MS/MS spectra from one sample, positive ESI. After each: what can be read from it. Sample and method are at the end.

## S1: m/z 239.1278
53.9128	1
53.9884	1
57.0340	6 <C3H5O+>
59.0497	92 <C3H7O+>
105.0337	100 <C7H5O+>
106.0370	5
117.0913	3
123.0441	3
163.0756	86 <C10H11O2+ (C3H8O2 lost)>
164.0790	5
179.1557	2
195.7651	2
What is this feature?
Likely formula C13H18O4 ([M+H]+, ion C13H19O4+). Estimated probability 0.98. It comes off at 242 s.
Possible structures for C13H18O4 [M+H]+ (probability): 1-(1-hydroxypropan-2-yloxy)propan-2-yl benzoate, CC(CO)OCC(C)OC(=O)c1ccccc1, p=0.05; 3-(3-hydroxypropoxy)propyl benzoate, O=C(OCCCOCCCO)c1ccccc1, p=0.04; 1-(2-hydroxypropoxy)propan-2-yl benzoate, CC(O)COCC(C)OC(=O)c1ccccc1, p=0.03; not listed, p=0.88

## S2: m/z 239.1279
57.0340	4
59.0497	98 <C3H7O+>
60.0530	9
61.0670	1
61.9171	1
91.0548	2
92.0288	1
105.0337	100 <C7H5O+>
106.0370	22
163.0755	68 <C10H11O2+ (C3H8O2 lost)>
164.0789	26
165.0824	2
Best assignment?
Likely formula C13H18O4 ([M+H]+, ion C13H19O4+). Estimated probability 0.98. It comes off at 243 s.
Possible structures for C13H18O4 [M+H]+ (probability): 1-(1-hydroxypropan-2-yloxy)propan-2-yl benzoate, CC(CO)OCC(C)OC(=O)c1ccccc1, p=0.05; 3-(3-hydroxypropoxy)propyl benzoate, O=C(OCCCOCCCO)c1ccccc1, p=0.04; 1-(2-hydroxypropoxy)propan-2-yl benzoate, CC(O)COCC(C)OC(=O)c1ccccc1, p=0.03; not listed, p=0.88

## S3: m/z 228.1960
55.0548	12 <C4H7+>
67.0546	24 <C5H7+>
69.0703	21 <C5H9+>
81.0702	43 <C6H9+>
83.0858	37 <C6H11+>
95.0857	100 <C7H11+>
97.0650	12 <C6H9O+>
97.1015	31 <C7H13+>
109.1014	60 <C8H13+>
111.0805	13 <C7H11O+>
119.0859	17 <C9H11+>
123.1169	11 <C9H15+>
133.1017	18 <C10H13+ (C3H13NO2 lost)>
137.0963	12
151.1489	13 <C11H19+ (C2H7NO2 lost)>
175.1482	54 <C13H19+ (2 H2O + NH3 lost)>
193.1591	17 <C13H21O+ (H2O + NH3 lost)>
228.1959	10 <C13H26NO2+ precursor>
What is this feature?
The ion is C13H26NO2+. Estimated probability 1.00. It comes off at 260 s.

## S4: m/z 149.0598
61.8849	2
65.0390	3 <C5H5+ (C4H4O2 lost)>
105.0336	52 <C7H5O+ (C2H4O lost)>
105.9632	8
121.0286	6 <C7H5O2+ (C2H4 lost)>
149.0600	100 <C9H9O2+ precursor>
Which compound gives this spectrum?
Likely formula C9H8O2 ([M+H]+, ion C9H9O2+). Estimated probability 0.97. It comes off at 278 s.
Possible structures for C9H8O2 [M+H]+ (probability): Vinyl benzoate, C=COC(=O)c1ccccc1, p=0.38; 2,4-benzodioxepine, C1=c2ccccc2=COCO1, p=0.14; not listed, p=0.48

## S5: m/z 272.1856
57.0705	2
95.0857	3
109.1014	4
111.0443	4
111.0807	2
113.0598	3
135.0810	15 <C9H11O+>
137.0964	3
139.0757	7 <C8H11O2+>
163.0753	3
167.1063	3
181.0860	22
195.1394	3
199.0971	100 <C10H15O4+ (C4H11N lost)>
200.1005	6
219.1747	2
237.1847	4
254.2478	9
Best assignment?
Likely formula C14H22O4 ([M+NH4]+, ion C14H26NO4+). Estimated probability 0.95. It comes off at 283 s.

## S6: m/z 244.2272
57.0704	17 <C4H9+>
71.0859	11 <C5H11+>
76.0396	100 <C2H6NO2+>
85.1014	6 <C6H13+>
90.9769	9
107.9669	29
109.0651	5 <C7H9O+>
109.1017	6 <C8H13+>
111.0444	5
115.0752	4 <C6H11O2+>
118.9360	4
121.1016	9 <C9H13+>
123.0805	5 <C8H11O+>
149.0967	4
167.1067	13
169.0864	11
180.1749	7 <C12H22N+ (C2H8O2 lost)>
226.1802	18
Best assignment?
Likely formula C14H29NO2 ([M+H]+, ion C14H30NO2+). Estimated probability 0.98. It comes off at 294 s.
Possible structures for C14H29NO2 [M+H]+ (probability): dodecyl 2-aminoacetate, CCCCCCCCCCCCOC(=O)CN, p=0.11; not listed, p=0.89

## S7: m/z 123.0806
50.9308	1
56.9653	2
63.8882	2
67.0547	2 <C5H7+ (C3H4O lost)>
70.0130	2
79.0181	3 <C5H3O+ (C3H8 lost)>
81.0700	6 <C6H9+ (C2H2O lost)>
95.0858	2 <C7H11+ (CO lost)>
106.0018	2
123.0807	100 <C8H11O+ precursor>
Which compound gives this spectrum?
The ion is C8H11O+. Estimated probability 0.96. It comes off at 310 s.
Possible structures for C8H10O [M+H]+ (probability): 1-methylbicyclo[2.2.1]hept-5-en-2-one, CC12C=CC(CC1=O)C2, p=0.11; 4-propan-2-ylidenecyclopent-2-en-1-one, CC(C)=C1C=CC(=O)C1, p=0.04; 2-[(E)-but-1-enyl]cycloprop-2-ene-1-carbaldehyde, CCC=CC1=CC1C=O, p=0.03; not listed, p=0.82

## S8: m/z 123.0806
67.0546	2 <C5H7+ (C3H4O lost)>
79.0181	4 <C5H3O+ (C3H8 lost)>
81.0702	3 <C6H9+ (C2H2O lost)>
88.0235	2
95.0856	2 <C7H11+ (CO lost)>
123.0807	100 <C8H11O+ precursor>
Annotation?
The ion is C8H11O+. Possibly formed in the source. Estimated probability 1.00. It comes off at 316 s.

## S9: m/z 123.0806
51.9923	1
56.9653	2
79.0179	5 <C5H3O+ (C3H8 lost)>
81.0702	3 <C6H9+ (C2H2O lost)>
88.0229	2
105.0432	2
123.0807	100 <C8H11O+ precursor>
Identity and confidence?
Likely formula C8H10O ([M+H]+, ion C8H11O+). Estimated probability 0.92. It comes off at 331 s.

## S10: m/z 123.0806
56.9652	2
67.0546	2 <C5H7+ (C3H4O lost)>
73.0815	1
79.0181	5 <C5H3O+ (C3H8 lost)>
81.0699	3 <C6H9+ (C2H2O lost)>
88.0234	3
95.0857	3 <C7H11+ (CO lost)>
95.9089	1
123.0807	100 <C8H11O+ precursor>
What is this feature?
Likely formula C8H10O ([M+H]+, ion C8H11O+). Estimated probability 0.97. It comes off at 336 s.

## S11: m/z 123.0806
64.9275	1
70.0133	2
79.0180	6 <C5H3O+ (C3H8 lost)>
81.0700	3 <C6H9+ (C2H2O lost)>
88.0231	2
123.0807	100 <C8H11O+ precursor>
Annotation?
Likely formula C8H10O ([M+H]+, ion C8H11O+). Estimated probability 0.93. It comes off at 341 s.
Possible structures for C8H10O [M+H]+ (probability): 4-Methylbenzyl alcohol, Cc1ccc(CO)cc1, p=0.32; 9-oxabicyclo[4.2.1]nona-2,4-diene, C1=CC2CCC(C=C1)O2, p=0.04; not listed, p=0.64

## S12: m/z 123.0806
58.9341	1
67.0546	2 <C5H7+ (C3H4O lost)>
79.0181	4 <C5H3O+ (C3H8 lost)>
81.0701	3 <C6H9+ (C2H2O lost)>
88.0234	2
95.0859	2 <C7H11+ (CO lost)>
123.0807	100 <C8H11O+ precursor>
What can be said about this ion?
Likely formula C8H10O ([M+H]+, ion C8H11O+). Estimated probability 0.94. It comes off at 346 s.
Possible structures for C8H10O [M+H]+ (probability): 4-Ethylphenol, CCc1ccc(O)cc1, p=0.13; 1-Phenylethanol, CC(O)c1ccccc1, p=0.05; 2-Methylbenzyl alcohol, Cc1ccccc1CO, p=0.04; 2,6-Xylenol, Cc1cccc(C)c1O, p=0.03; not listed, p=0.75

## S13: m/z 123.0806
52.9811	1
79.0182	3 <C5H3O+ (C3H8 lost)>
81.0703	3 <C6H9+ (C2H2O lost)>
88.0235	2
123.0808	100 <C8H11O+ precursor>
What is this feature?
Likely formula C8H10O ([M+H]+, ion C8H11O+). Estimated probability 0.92. It comes off at 356 s.
Possible structures for C8H10O [M+H]+ (probability): 4-Methylbenzyl alcohol, Cc1ccc(CO)cc1, p=0.17; 7-methylidenebicyclo[2.2.1]heptan-2-one, C=C1C2CCC1C(=O)C2, p=0.03; not listed, p=0.80

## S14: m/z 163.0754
95.0492	2
105.0337	100 <C7H5O+ (C3H6O lost)>
106.0370	18
163.0756	34 <C10H11O2+ precursor>
Identity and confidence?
The ion is C10H11O2+. Possibly formed in the source. Estimated probability 1.00. It comes off at 357 s.

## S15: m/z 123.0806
67.0549	2 <C5H7+ (C3H4O lost)>
72.9323	2
79.0180	2 <C5H3O+ (C3H8 lost)>
81.0703	4 <C6H9+ (C2H2O lost)>
95.0867	2 <C7H11+ (CO lost)>
123.0808	100 <C8H11O+ precursor>
Best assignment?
Likely formula C8H10O ([M+H]+, ion C8H11O+). Estimated probability 0.90. It comes off at 362 s.
Possible structures for C8H10O [M+H]+ (probability): 4-propan-2-ylidenecyclopent-2-en-1-one, CC(C)=C1C=CC(=O)C1, p=0.05; 2-[(1R,2S,5R)-2-bicyclo[3.1.0]hex-3-enyl]acetaldehyde, O=CCC1C=CC2CC12, p=0.05; 2-(2-bicyclo[3.1.0]hexanylidene)acetaldehyde, O=CC=C1CCC2CC12, p=0.04; 2-[(E)-but-1-enyl]cycloprop-2-ene-1-carbaldehyde, CCC=CC1=CC1C=O, p=0.03; not listed, p=0.83

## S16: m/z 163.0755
57.0705	1
78.0162	1
89.0599	1
95.0492	1
105.0337	100 <C7H5O+ (C3H6O lost)>
106.0371	19
120.1043	1
163.0755	36 <C10H11O2+ precursor>
Annotation?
The ion is C10H11O2+. Possibly formed in the source. Estimated probability 1.00. It comes off at 363 s.

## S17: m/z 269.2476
57.0703	14 <C4H9+>
69.0703	76 <C5H9+>
81.0701	20 <C6H9+>
83.0858	39 <C6H11+>
85.0650	15 <C5H9O+>
95.0858	41 <C7H11+>
97.1012	25 <C7H13+>
107.0858	15 <C8H11+>
109.1015	100 <C8H13+>
111.1171	28 <C8H15+>
121.1014	25 <C9H13+>
123.1171	76 <C9H15+>
127.1119	26 <C8H15O+>
135.1171	24 <C10H15+>
137.1328	63 <C10H17+>
149.1327	29
163.1478	32
191.1799	25 <C14H23+ (C3H10O2 lost)>
Best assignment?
Likely formula C17H32O2 ([M+H]+, ion C17H33O2+). Estimated probability 0.86. It comes off at 363 s.
Possible structures for C17H32O2 [M+H]+ (probability): CC(O)CC1C(C)(O)CCC2C(C)(C)CCCC21C, p=0.16; not listed, p=0.84

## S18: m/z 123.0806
67.0547	2 <C5H7+ (C3H4O lost)>
79.0182	4 <C5H3O+ (C3H8 lost)>
80.9103	1
81.0702	4 <C6H9+ (C2H2O lost)>
88.0232	1
95.0857	2 <C7H11+ (CO lost)>
123.0807	100 <C8H11O+ precursor>
Annotation?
Likely formula C8H10O ([M+H]+, ion C8H11O+). Estimated probability 0.94. It comes off at 367 s.
Possible structures for C8H10O [M+H]+ (probability): 4-Ethylphenol, CCc1ccc(O)cc1, p=0.06; 1-Phenylethanol, CC(O)c1ccccc1, p=0.05; 2-Methylbenzyl alcohol, Cc1ccccc1CO, p=0.04; 2,6-Xylenol, Cc1cccc(C)c1O, p=0.03; not listed, p=0.82

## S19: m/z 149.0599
56.0825	3
102.9117	4
105.0338	53 <C7H5O+ (C2H4O lost)>
111.8894	3
121.0286	13 <C7H5O2+ (C2H4 lost)>
149.0600	100 <C9H9O2+ precursor>
Identity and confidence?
Likely formula C9H8O2 ([M+H]+, ion C9H9O2+). Estimated probability 0.91. It comes off at 368 s.
Possible structures for C9H8O2 [M+H]+ (probability): Vinyl benzoate, C=COC(=O)c1ccccc1, p=0.38; 2,4-benzodioxepine, C1=c2ccccc2=COCO1, p=0.05; not listed, p=0.57

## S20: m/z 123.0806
67.0546	3 <C5H7+ (C3H4O lost)>
79.0179	6 <C5H3O+ (C3H8 lost)>
79.0544	2 <C6H7+ (C2H4O lost)>
81.0702	4 <C6H9+ (C2H2O lost)>
88.0231	2
94.8962	1
123.0807	100 <C8H11O+ precursor>
What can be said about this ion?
Likely formula C8H10O ([M+H]+, ion C8H11O+). Estimated probability 0.93. It comes off at 373 s.
Possible structures for C8H10O [M+H]+ (probability): Benzyl methyl ether, COCc1ccccc1, p=0.08; 4-Methylbenzyl alcohol, Cc1ccc(CO)cc1, p=0.04; 2-Phenylethanol, OCCc1ccccc1, p=0.03; not listed, p=0.85

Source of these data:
Species: Homo sapiens
Acquired on: Q Exactive
Treatment: no bleaching (control)
Method: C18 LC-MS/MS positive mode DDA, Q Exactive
Material: tooth crown (enamel and dentin)
Project: phase 3 300 human teeth samples
Tags: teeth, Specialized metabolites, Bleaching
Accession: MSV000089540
